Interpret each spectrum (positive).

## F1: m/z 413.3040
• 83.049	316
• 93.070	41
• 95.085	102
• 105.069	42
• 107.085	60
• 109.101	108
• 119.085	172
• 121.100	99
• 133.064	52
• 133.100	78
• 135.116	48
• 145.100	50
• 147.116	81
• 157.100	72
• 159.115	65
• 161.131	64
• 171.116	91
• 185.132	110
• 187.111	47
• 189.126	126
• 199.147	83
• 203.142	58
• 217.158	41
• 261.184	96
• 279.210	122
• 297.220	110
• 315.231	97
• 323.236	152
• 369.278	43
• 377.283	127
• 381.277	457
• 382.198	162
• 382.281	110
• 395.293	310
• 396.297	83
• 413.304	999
The ion is C27H41O3+. Class: Steroids and steroid derivatives. It comes off at 12.4 min.
Fragment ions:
  83.049 C5H7O+
  93.070 C7H9+
  95.085 C7H11+
  105.069 C8H9+
  107.085 C8H11+
  109.101 C8H13+
  119.085 C9H11+
  121.100 C9H13+
  133.100 C10H13+
  157.100 C12H13+
  171.116 C13H15+
  185.132 C14H17+
  187.111 C13H15O+
  189.126 C13H17O+
  199.147 C15H19+
  217.158 C15H21O+
  261.184 C17H25O2+
  279.210 C21H27+
  297.220 C21H29O+
  315.231 C21H31O2+ loss of C6H10O
  323.236 C23H31O+ loss of C4H10O2
  369.278 C25H37O2+ loss of C2H4O
  377.283 C27H37O+ loss of 2 H2O
  381.277 C26H37O2+ loss of CH4O
  395.293 C27H39O2+ loss of H2O
  413.304 precursor

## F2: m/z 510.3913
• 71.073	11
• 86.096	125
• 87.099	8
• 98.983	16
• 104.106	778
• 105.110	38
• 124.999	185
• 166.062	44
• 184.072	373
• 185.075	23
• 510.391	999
Lipid LPC O-18:0 (C26H56NO6P, [M+H]+), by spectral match. It comes off at 12.3 min.
Fragment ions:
  86.096 C5H12N+
  98.983 H4O4P+
  104.106 C5H14NO+
  124.999 C2H6O4P+
  166.062 C5H13NO3P+
  184.072 C5H15NO4P+
  510.391 precursor

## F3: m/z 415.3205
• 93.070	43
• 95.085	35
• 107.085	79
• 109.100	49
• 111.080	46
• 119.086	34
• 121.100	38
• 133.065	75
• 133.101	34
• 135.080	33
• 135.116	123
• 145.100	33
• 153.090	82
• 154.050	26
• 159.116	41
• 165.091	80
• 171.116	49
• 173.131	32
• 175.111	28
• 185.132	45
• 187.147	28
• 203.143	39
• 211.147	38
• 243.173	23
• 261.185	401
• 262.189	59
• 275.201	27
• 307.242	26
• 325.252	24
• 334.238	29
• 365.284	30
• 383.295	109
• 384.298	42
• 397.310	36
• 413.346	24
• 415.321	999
The ion is C27H43O3+. It comes off at 12.2 min.
Fragment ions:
  93.070 C7H9+
  95.085 C7H11+
  107.085 C8H11+
  109.100 C8H13+
  111.080 C7H11O+
  119.086 C9H11+
  121.100 C9H13+
  133.065 C9H9O+
  133.101 C10H13+
  135.080 C9H11O+
  135.116 C10H15+
  145.100 C11H13+
  153.090 C9H13O2+
  159.116 C12H15+
  165.091 C10H13O2+
  175.111 C12H15O+
  185.132 C14H17+
  187.147 C14H19+
  203.143 C14H19O+
  211.147 C16H19+
  243.173 C17H23O+
  261.185 C17H25O2+
  275.201 C18H27O2+
  325.252 C23H33O+ loss of C4H10O2
  365.284 C26H37O+ loss of CH6O2
  383.295 C26H39O2+ loss of CH4O
  397.310 C27H41O2+ loss of H2O
  415.321 precursor

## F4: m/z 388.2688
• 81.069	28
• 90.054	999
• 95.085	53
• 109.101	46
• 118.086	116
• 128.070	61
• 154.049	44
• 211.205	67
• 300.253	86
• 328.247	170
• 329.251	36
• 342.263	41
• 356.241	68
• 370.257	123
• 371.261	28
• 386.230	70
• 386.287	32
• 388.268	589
Ion C20H38NO6+, likely [M+H]+ of C20H37NO6; structure open. It comes off at 12.4 min.
Fragment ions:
  90.054 C3H8NO2+
  95.085 C7H11+
  109.101 C8H13+
  118.086 C5H12NO2+
  128.070 C6H10NO2+
  154.049 C7H8NO3+
  211.205 C14H27O+
  300.253 C17H34NO3+ loss of C3H4O3
  328.247 C18H34NO4+ loss of C2H4O2
  342.263 C19H36NO4+ loss of CH2O2
  356.241 C19H34NO5+ loss of CH4O
  370.257 C20H36NO5+ loss of H2O
  388.268 precursor

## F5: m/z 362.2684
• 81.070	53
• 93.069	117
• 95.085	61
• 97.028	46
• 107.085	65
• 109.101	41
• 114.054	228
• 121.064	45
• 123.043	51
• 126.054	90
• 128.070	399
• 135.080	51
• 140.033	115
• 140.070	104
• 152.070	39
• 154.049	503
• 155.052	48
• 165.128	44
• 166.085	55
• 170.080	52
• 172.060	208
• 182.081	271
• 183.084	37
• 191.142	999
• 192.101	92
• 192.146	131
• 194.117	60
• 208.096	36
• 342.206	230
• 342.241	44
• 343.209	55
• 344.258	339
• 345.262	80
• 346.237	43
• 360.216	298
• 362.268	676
The ion is C22H36NO3+. It comes off at 12.3 min.
Fragment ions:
  81.070 C6H9+
  93.069 C7H9+
  95.085 C7H11+
  97.028 C5H5O2+
  107.085 C8H11+
  109.101 C8H13+
  114.054 C5H8NO2+
  121.064 C8H9O+
  123.043 C7H7O2+
  126.054 C6H8NO2+
  128.070 C6H10NO2+
  135.080 C9H11O+
  140.033 C6H6NO3+
  140.070 C7H10NO2+
  154.049 C7H8NO3+
  165.128 C11H17O+
  170.080 C8H12NO3+
  182.081 C9H12NO3+
  191.142 C13H19O+
  194.117 C11H16NO2+
  344.258 C22H34NO2+ loss of H2O
  346.237 C21H32NO3+ loss of CH4
  362.268 precursor

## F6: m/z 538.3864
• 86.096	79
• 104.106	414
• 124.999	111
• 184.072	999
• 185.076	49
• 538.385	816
[M+H]+ of LPC 19:0, C27H56NO7P (rule-based lipid annotation). It comes off at 12.4 min.
Fragment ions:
  86.096 C5H12N+
  104.106 C5H14NO+
  184.072 C9H12O4+•
  538.385 precursor

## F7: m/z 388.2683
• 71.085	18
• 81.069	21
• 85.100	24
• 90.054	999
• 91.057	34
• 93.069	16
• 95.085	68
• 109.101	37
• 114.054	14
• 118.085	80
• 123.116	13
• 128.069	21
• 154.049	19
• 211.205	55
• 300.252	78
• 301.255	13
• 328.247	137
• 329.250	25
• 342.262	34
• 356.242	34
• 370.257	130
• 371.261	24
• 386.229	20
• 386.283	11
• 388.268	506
Ion C20H38NO6+, likely [M+H]+ of C20H37NO6; structure open. It comes off at 12.5 min.
Fragment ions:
  90.054 C3H8NO2+
  95.085 C7H11+
  118.085 C5H12NO2+
  211.205 C14H27O+
  300.252 C17H34NO3+ loss of C3H4O3
  328.247 C18H34NO4+ loss of C2H4O2
  370.257 C20H36NO5+ loss of H2O
  388.268 precursor

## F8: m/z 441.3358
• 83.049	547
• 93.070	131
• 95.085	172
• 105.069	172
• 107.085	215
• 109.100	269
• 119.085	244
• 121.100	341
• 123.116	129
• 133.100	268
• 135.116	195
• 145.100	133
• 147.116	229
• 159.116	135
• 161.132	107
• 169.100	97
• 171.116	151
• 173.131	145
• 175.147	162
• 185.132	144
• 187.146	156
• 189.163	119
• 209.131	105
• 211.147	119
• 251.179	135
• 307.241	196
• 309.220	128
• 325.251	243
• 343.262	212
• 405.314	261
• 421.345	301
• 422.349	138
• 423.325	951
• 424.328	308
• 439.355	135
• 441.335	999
Ion C29H45O3+, likely [M+H]+ of C29H44O3; structure open. It comes off at 12.4 min.
Fragment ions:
  83.049 C5H7O+
  93.070 C7H9+
  95.085 C7H11+
  105.069 C8H9+
  107.085 C8H11+
  109.100 C8H13+
  119.085 C9H11+
  121.100 C9H13+
  133.100 C10H13+
  135.116 C10H15+
  161.132 C12H17+
  169.100 C13H13+
  171.116 C13H15+
  173.131 C13H17+
  185.132 C14H17+
  189.163 C14H21+
  211.147 C16H19+
  251.179 C19H23+
  307.241 C23H31+
  309.220 C22H29O+
  325.251 C23H33O+
  343.262 C23H35O2+ loss of C6H10O
  405.314 C29H41O+ loss of 2 H2O
  423.325 C29H43O2+ loss of H2O
  441.335 precursor

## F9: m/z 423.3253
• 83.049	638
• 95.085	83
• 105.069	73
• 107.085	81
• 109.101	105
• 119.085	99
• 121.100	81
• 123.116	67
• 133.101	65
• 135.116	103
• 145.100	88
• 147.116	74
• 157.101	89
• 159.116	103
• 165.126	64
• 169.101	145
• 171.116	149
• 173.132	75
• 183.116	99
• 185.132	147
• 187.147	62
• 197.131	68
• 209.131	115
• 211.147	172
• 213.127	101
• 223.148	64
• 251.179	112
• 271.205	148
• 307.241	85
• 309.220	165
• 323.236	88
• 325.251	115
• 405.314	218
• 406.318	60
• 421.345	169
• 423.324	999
Tentative composition C29H43O2+. It comes off at 12.4 min.
Fragment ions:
  83.049 C5H7O+
  95.085 C7H11+
  105.069 C8H9+
  107.085 C8H11+
  109.101 C8H13+
  119.085 C9H11+
  121.100 C9H13+
  123.116 C9H15+
  133.101 C10H13+
  135.116 C10H15+
  145.100 C11H13+
  147.116 C11H15+
  157.101 C12H13+
  159.116 C12H15+
  165.126 C11H17O+
  169.101 C13H13+
  171.116 C13H15+
  173.132 C13H17+
  185.132 C14H17+
  187.147 C14H19+
  209.131 C16H17+
  211.147 C16H19+
  213.127 C15H17O+
  223.148 C17H19+
  251.179 C19H23+
  271.205 C19H27O+
  307.241 C23H31+
  309.220 C22H29O+
  323.236 C23H31O+
  325.251 C23H33O+ loss of C6H10O
  405.314 C29H41O+ loss of H2O
  423.324 precursor

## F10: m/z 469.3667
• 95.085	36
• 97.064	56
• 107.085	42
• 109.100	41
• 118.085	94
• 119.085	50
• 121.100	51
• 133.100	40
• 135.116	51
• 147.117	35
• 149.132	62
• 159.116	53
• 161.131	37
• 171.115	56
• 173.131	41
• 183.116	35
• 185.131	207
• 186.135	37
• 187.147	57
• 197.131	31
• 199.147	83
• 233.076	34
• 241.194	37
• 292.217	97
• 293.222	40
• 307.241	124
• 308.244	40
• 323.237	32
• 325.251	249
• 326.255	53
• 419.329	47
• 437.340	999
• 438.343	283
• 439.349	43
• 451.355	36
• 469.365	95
Tentative composition C31H49O3+. It comes off at 12.5 min.
Fragment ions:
  97.064 C6H9O+
  107.085 C8H11+
  119.085 C9H11+
  121.100 C9H13+
  133.100 C10H13+
  135.116 C10H15+
  149.132 C11H17+
  173.131 C13H17+
  185.131 C14H17+
  199.147 C15H19+
  307.241 C23H31+
  325.251 C23H33O+
  419.329 C30H43O+ loss of CH6O2
  437.340 C30H45O2+ loss of CH4O
  469.365 precursor

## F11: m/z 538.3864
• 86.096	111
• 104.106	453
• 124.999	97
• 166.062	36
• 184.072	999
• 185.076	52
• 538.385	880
Level 3: LPC 19:0 | C27H56NO7P | [M+H]+. The spectrum gives chain length, not branching or attachment site. It comes off at 12.4 min.
Fragment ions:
  86.096 C5H12N+
  104.106 C5H14NO+
  124.999 C2H6O4P+
  184.072 C5H15NO4P+
  538.385 precursor

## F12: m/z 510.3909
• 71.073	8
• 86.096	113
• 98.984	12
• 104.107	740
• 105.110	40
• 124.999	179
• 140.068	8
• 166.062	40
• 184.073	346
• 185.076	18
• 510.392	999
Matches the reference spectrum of LPC O-18:0: C26H56NO6P, ion [M+H]+. The spectrum gives chain length, not branching or attachment site. Belongs to ether lysophosphatidylcholine. It comes off at 12.3 min.
Fragment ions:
  86.096 C5H12N+
  98.984 H4O4P+
  104.107 C5H14NO+
  124.999 C2H6O4P+
  166.062 C5H13NO3P+
  184.073 C5H15NO4P+
  510.392 precursor

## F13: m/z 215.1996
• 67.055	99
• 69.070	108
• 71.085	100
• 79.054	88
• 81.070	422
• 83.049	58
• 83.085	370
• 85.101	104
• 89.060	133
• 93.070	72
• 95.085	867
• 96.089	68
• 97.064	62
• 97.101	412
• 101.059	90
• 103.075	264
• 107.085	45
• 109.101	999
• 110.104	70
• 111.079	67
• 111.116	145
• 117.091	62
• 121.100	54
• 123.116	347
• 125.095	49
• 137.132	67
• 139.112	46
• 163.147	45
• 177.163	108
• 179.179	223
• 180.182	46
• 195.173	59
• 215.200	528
Ion C13H27O2+, likely [M+H]+ of C13H26O2; structure open. Class: Fatty Acyls. It comes off at 12.3 min.
Fragment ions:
  67.055 C5H7+
  69.070 C5H9+
  71.085 C5H11+
  79.054 C6H7+
  81.070 C6H9+
  83.049 C5H7O+
  83.085 C6H11+
  85.101 C6H13+
  93.070 C7H9+
  95.085 C7H11+
  97.064 C6H9O+
  97.101 C7H13+
  101.059 C5H9O2+
  103.075 C5H11O2+
  107.085 C8H11+
  109.101 C8H13+
  111.116 C8H15+
  117.091 C6H13O2+ loss of C7H14
  137.132 C10H17+ loss of C3H10O2
  179.179 C13H23+ loss of 2 H2O
  215.200 precursor

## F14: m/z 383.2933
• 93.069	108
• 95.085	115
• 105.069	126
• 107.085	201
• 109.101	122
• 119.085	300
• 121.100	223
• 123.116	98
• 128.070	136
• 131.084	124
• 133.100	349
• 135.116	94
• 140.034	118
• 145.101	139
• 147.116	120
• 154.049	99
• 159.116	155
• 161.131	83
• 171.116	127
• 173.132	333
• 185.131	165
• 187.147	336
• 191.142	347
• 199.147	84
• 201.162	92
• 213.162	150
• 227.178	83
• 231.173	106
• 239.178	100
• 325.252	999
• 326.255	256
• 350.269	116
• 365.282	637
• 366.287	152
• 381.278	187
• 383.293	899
The ion is C26H39O2+. Class: Steroids and steroid derivatives. It comes off at 12.5 min.
Fragment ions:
  93.069 C7H9+
  95.085 C7H11+
  105.069 C8H9+
  107.085 C8H11+
  109.101 C8H13+
  119.085 C9H11+
  121.100 C9H13+
  123.116 C9H15+
  133.100 C10H13+
  135.116 C10H15+
  145.101 C11H13+
  147.116 C11H15+
  159.116 C12H15+
  161.131 C12H17+
  171.116 C13H15+
  173.132 C13H17+
  187.147 C14H19+
  191.142 C13H19O+
  227.178 C17H23+
  231.173 C16H23O+
  239.178 C18H23+
  325.252 C23H33O+ loss of C3H6O
  365.282 C26H37O+ loss of H2O
  383.293 precursor

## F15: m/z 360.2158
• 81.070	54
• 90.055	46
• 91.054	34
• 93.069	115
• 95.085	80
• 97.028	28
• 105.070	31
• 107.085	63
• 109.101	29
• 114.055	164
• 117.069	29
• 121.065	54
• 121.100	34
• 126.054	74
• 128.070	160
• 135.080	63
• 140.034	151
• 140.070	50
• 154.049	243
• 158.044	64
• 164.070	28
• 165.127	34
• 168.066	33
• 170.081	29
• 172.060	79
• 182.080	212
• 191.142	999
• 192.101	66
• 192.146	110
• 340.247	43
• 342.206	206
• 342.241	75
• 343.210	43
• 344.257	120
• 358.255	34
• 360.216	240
The ion is C21H30NO4+. It comes off at 12.3 min.
Fragment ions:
  81.070 C6H9+
  90.055 C3H8NO2+
  93.069 C7H9+
  95.085 C7H11+
  107.085 C8H11+
  114.055 C5H8NO2+
  121.065 C8H9O+
  126.054 C6H8NO2+
  128.070 C6H10NO2+
  135.080 C9H11O+
  140.034 C6H6NO3+
  140.070 C7H10NO2+
  154.049 C7H8NO3+
  158.044 C6H8NO4+
  172.060 C7H10NO4+
  182.080 C9H12NO3+
  191.142 C13H19O+
  192.101 C11H14NO2+
  342.206 C21H28NO3+ loss of H2O
  360.216 precursor

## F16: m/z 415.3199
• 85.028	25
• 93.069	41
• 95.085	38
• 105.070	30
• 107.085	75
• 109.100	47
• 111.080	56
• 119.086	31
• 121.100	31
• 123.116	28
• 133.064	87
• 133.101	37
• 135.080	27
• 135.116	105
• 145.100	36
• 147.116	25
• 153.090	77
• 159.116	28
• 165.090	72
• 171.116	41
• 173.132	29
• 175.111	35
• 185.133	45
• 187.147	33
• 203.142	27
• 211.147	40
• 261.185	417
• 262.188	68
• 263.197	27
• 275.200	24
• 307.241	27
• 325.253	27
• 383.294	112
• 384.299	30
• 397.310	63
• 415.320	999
The ion is C27H43O3+. It comes off at 12.1 min.
Fragment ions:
  85.028 C4H5O2+
  93.069 C7H9+
  95.085 C7H11+
  105.070 C8H9+
  107.085 C8H11+
  109.100 C8H13+
  111.080 C7H11O+
  119.086 C9H11+
  121.100 C9H13+
  123.116 C9H15+
  133.064 C9H9O+
  133.101 C10H13+
  135.080 C9H11O+
  135.116 C10H15+
  153.090 C9H13O2+
  159.116 C12H15+
  165.090 C10H13O2+
  171.116 C13H15+
  173.132 C13H17+
  185.133 C14H17+
  187.147 C14H19+
  203.142 C14H19O+
  211.147 C16H19+
  261.185 C17H25O2+
  275.200 C18H27O2+
  325.253 C23H33O+ loss of C4H10O2
  383.294 C26H39O2+ loss of CH4O
  397.310 C27H41O2+ loss of H2O
  415.320 precursor

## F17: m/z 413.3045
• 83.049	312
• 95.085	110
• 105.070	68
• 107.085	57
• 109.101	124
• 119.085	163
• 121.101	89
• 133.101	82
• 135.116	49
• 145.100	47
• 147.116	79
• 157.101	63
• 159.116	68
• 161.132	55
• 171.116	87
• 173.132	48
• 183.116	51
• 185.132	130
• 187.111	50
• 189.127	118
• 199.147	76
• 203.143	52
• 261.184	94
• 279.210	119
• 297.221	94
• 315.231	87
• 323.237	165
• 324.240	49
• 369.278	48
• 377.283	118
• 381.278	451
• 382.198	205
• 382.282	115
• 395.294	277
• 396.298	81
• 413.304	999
The ion is C27H41O3+. Class: Steroids and steroid derivatives. It comes off at 12.4 min.
Fragment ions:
  83.049 C5H7O+
  95.085 C7H11+
  105.070 C8H9+
  107.085 C8H11+
  109.101 C8H13+
  119.085 C9H11+
  121.101 C9H13+
  133.101 C10H13+
  135.116 C10H15+
  145.100 C11H13+
  147.116 C11H15+
  157.101 C12H13+
  161.132 C12H17+
  173.132 C13H17+
  185.132 C14H17+
  187.111 C13H15O+
  189.127 C13H17O+
  199.147 C15H19+
  203.143 C14H19O+
  261.184 C17H25O2+
  279.210 C21H27+
  297.221 C21H29O+
  315.231 C21H31O2+ loss of C6H10O
  323.237 C23H31O+ loss of C4H10O2
  369.278 C25H37O2+ loss of C2H4O
  377.283 C27H37O+ loss of 2 H2O
  381.278 C26H37O2+ loss of CH4O
  395.294 C27H39O2+ loss of H2O
  413.304 precursor

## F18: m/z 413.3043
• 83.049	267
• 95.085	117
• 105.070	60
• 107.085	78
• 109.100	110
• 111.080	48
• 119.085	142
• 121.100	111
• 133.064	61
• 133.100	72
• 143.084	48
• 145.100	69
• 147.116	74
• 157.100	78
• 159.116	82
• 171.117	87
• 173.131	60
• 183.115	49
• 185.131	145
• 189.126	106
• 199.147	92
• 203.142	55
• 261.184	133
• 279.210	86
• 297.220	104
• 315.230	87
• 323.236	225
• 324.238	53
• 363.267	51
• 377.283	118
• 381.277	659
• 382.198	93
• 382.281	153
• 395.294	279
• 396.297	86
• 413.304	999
The ion is C27H41O3+. Class: Steroids and steroid derivatives. It comes off at 12.4 min.
Fragment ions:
  83.049 C5H7O+
  95.085 C7H11+
  105.070 C8H9+
  107.085 C8H11+
  109.100 C8H13+
  111.080 C7H11O+
  119.085 C9H11+
  121.100 C9H13+
  133.100 C10H13+
  143.084 C11H11+
  145.100 C11H13+
  171.117 C13H15+
  185.131 C14H17+
  189.126 C13H17O+
  199.147 C15H19+
  203.142 C14H19O+
  261.184 C17H25O2+
  279.210 C21H27+
  297.220 C21H29O+
  315.230 C21H31O2+ loss of C6H10O
  323.236 C23H31O+ loss of C4H10O2
  363.267 C26H35O+ loss of CH6O2
  377.283 C27H37O+ loss of 2 H2O
  381.277 C26H37O2+ loss of CH4O
  395.294 C27H39O2+ loss of H2O
  413.304 precursor

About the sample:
Sample origin: Melophlus (sponge)
This injection: setting: Guam; method: C18 reversed phase, positive ESI, Bruker ImpactII Qq-TOF; material: frozen sponge tissue; extract: dichloromethane-methanol (1:1)
Dataset: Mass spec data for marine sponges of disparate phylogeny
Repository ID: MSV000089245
